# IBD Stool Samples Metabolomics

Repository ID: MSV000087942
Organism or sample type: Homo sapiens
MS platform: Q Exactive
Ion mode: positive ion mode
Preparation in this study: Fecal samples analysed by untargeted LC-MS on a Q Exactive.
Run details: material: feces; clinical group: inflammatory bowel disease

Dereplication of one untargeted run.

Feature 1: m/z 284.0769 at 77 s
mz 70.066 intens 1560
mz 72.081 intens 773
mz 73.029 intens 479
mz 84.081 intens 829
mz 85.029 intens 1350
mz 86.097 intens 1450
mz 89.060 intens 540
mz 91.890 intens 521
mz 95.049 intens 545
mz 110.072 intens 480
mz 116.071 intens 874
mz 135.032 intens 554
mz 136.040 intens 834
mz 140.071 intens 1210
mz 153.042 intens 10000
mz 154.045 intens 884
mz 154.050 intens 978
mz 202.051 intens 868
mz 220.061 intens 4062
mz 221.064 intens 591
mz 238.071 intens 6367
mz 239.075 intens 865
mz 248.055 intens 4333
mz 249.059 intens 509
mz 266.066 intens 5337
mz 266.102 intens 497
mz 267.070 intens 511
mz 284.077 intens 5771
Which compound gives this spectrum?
Level 3: C12H13NO7 | [M+H]+ | O=C(O)CCC(Nc1cc(C(=O)O)ccc1O)C(=O)O or isomer.
Peaks:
  85.029: C4H5O2+
  136.040: C7H6NO2+
  153.042: C7H7NO3+•
  154.050: C7H8NO3+
  202.051: C11H8NO3+
  220.061: C11H10NO4+
  238.071: C11H12NO5+
  248.055: C12H10NO5+
  266.066: C12H12NO6+
  284.077: C12H14NO7+ precursor

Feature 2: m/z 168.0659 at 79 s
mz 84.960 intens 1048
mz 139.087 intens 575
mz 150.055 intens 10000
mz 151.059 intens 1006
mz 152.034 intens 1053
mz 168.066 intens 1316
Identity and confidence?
Likely formula C8H9NO3 ([M+H]+, ion C8H10NO3+). Confidence 0.87.
Peaks:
  150.055: C8H8NO2+
  152.034: C7H6NO3+
  168.066: C8H10NO3+ precursor

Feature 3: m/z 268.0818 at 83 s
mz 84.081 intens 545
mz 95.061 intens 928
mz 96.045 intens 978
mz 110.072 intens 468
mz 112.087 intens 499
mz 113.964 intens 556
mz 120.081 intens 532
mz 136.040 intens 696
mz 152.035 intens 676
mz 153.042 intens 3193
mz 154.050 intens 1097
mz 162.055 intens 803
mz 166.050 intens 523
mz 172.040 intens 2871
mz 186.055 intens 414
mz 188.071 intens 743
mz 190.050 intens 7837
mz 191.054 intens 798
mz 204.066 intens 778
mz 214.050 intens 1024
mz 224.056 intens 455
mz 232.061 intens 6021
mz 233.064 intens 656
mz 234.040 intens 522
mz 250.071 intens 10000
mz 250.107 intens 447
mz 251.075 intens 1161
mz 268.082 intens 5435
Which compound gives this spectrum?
Likely formula C12H13NO6 ([M+H]+, ion C12H14NO6+). Confidence 0.86.
Peaks:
  84.081: C5H10N+
  96.045: C5H6NO+
  120.081: C8H10N+
  136.040: C7H6NO2+
  152.035: C7H6NO3+
  153.042: C7H7NO3+•
  154.050: C7H8NO3+
  162.055: C9H8NO2+
  166.050: C8H8NO3+
  172.040: C10H6NO2+
  186.055: C11H8NO2+
  188.071: C11H10NO2+
  190.050: C10H8NO3+
  204.066: C11H10NO3+
  214.050: C12H8NO3+
  224.056: C10H10NO5+
  232.061: C12H10NO4+
  234.040: C11H8NO5+
  250.071: C12H12NO5+
  268.082: C12H14NO6+ precursor
